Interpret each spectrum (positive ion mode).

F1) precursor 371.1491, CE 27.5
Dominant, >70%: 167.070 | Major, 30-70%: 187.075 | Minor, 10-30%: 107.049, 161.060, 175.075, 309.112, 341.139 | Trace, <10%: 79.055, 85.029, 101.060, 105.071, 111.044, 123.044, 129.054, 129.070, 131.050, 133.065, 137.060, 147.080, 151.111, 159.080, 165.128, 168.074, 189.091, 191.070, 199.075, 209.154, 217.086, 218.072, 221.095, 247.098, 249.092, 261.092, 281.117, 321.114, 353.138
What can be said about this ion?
Ion formula probably C21H23O6+.

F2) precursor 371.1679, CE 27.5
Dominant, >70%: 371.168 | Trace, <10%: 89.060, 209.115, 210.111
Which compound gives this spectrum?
The ion is C16H28NaO8+.

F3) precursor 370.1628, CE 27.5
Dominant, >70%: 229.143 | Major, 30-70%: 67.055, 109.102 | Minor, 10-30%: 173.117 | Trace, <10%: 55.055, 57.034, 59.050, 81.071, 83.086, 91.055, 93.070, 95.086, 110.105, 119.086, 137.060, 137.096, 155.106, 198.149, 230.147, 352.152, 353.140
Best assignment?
The ion is C14H29NO8P+. Likely class: Glycerophospholipids.

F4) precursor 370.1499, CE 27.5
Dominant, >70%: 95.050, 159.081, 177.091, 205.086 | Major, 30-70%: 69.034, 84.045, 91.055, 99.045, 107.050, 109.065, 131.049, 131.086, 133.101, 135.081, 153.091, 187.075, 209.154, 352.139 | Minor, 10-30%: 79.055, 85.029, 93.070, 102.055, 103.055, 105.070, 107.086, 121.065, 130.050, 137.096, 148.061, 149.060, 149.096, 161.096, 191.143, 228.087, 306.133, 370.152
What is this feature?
The ion is C17H24NO8+.

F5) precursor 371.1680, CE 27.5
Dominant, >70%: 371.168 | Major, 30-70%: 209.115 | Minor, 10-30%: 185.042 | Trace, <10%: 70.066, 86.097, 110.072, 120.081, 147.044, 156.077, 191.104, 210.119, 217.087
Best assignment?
Ion C16H28NaO8+, likely [M+Na]+ of C16H28O8; structure open.

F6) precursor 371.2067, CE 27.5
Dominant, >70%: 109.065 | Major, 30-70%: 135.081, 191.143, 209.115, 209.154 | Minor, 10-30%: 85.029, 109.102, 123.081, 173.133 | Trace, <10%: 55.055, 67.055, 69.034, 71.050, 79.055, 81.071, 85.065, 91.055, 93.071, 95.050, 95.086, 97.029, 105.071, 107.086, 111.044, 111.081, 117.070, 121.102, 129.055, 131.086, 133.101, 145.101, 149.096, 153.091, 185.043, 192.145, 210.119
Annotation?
The ion is C19H31O7+.

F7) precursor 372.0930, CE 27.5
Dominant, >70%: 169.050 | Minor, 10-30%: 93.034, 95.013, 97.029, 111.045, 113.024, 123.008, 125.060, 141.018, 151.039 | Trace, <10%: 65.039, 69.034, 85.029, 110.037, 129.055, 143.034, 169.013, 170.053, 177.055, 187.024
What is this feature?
Formula only (level 4): ion C15H18NO10+; adduct uncertain.

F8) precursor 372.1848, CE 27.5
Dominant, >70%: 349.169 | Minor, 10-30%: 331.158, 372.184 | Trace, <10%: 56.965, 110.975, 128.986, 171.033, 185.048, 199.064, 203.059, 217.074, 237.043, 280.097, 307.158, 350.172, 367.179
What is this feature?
Unknown.

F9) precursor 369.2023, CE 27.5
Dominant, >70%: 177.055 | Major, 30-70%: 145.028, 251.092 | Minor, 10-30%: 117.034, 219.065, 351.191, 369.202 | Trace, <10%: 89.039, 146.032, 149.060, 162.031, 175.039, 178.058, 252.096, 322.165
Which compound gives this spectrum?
Ion C18H29N2O6+, likely [M+H]+ of C18H28N2O6; structure open. Likely class: Cinnamic acids and derivatives.

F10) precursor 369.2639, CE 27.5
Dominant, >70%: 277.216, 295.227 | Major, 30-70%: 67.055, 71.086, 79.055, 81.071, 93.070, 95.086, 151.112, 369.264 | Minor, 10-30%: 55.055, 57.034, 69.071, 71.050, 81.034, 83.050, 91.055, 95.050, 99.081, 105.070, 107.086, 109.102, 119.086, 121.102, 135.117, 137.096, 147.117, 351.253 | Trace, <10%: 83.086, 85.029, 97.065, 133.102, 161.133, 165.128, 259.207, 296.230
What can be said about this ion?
The ion is C21H37O5+.

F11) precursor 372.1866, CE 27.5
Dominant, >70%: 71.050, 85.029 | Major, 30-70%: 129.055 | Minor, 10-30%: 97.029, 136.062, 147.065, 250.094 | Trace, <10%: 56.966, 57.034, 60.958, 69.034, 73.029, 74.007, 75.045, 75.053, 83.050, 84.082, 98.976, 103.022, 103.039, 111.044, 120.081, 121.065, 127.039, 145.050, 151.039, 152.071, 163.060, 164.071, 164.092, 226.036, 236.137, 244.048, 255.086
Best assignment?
Ion C14H30NO10+, likely [M+NH4]+ of C14H26O10; structure open.
Ranked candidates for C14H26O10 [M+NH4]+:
- Ethyl rutinoside, CCOC1OC(COC2OC(C)C(O)C(O)C2O)C(O)C(O)C1O 0.10
- CCOC1OC(CO)C(O)C(O)C1OC1OC(C)C(O)C(O)C1O (in silico) 0.03
- other 0.87

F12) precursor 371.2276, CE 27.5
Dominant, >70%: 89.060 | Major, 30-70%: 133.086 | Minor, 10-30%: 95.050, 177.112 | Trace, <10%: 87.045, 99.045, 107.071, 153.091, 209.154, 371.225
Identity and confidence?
C16H34O9, seen as [M+H]+; assigned to Octaethylene glycol, OCCOCCOCCOCCOCCOCCOCCOCCO.
Ranked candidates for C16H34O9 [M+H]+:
- Octaethylene glycol, OCCOCCOCCOCCOCCOCCOCCOCCO 0.91
- other 0.09

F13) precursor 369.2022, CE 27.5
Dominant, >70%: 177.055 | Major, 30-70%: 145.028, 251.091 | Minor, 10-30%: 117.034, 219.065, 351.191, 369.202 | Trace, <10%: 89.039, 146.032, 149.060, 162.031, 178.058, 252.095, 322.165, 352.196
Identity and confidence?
Ion C18H29N2O6+, likely [M+H]+ of C18H28N2O6; structure open.

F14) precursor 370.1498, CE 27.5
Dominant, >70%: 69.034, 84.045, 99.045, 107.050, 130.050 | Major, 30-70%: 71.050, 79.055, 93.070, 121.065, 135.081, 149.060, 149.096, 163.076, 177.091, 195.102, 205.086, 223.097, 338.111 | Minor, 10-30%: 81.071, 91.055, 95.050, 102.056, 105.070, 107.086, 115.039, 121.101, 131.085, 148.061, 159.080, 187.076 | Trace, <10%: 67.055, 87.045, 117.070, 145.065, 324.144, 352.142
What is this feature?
The ion is C17H24NO8+.

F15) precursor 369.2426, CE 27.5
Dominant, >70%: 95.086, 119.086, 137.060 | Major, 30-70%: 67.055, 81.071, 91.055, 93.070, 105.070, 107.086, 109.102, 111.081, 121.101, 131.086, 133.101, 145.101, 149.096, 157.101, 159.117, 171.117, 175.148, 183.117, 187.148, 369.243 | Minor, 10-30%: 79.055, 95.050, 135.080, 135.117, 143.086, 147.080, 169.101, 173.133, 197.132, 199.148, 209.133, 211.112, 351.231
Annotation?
The ion is C24H33O3+.

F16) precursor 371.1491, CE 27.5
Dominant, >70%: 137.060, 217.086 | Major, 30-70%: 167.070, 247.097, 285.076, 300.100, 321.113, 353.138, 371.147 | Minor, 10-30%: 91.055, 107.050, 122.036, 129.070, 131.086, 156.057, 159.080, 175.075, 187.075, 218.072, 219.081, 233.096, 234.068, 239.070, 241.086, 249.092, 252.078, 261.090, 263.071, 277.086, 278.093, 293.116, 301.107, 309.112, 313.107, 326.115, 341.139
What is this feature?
The ion is C21H23O6+.

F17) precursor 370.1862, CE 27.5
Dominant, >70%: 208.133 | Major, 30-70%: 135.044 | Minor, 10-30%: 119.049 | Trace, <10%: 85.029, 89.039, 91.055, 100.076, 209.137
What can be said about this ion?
Ion C18H28NO7+, likely [M+H]+ of C18H27NO7; structure open.
Ranked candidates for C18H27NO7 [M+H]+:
- CCN(CC)C(=O)c1cccc(COC2OC(CO)C(O)C(O)C2O)c1 (in silico) 0.11
- other 0.89

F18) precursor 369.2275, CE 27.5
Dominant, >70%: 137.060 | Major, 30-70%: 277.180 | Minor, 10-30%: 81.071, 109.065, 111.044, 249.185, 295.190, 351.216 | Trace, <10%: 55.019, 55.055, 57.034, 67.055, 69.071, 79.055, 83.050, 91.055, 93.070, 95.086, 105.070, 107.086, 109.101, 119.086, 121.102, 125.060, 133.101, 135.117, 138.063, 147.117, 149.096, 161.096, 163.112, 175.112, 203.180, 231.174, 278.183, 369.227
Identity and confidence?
The ion is C20H33O6+.

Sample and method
Source given for the study: Sagittaria trifolia
MS platform: Q Exactive
Data set: Reference metabolome of Sagittaria trifolia, several tissues, redundant spectra removed
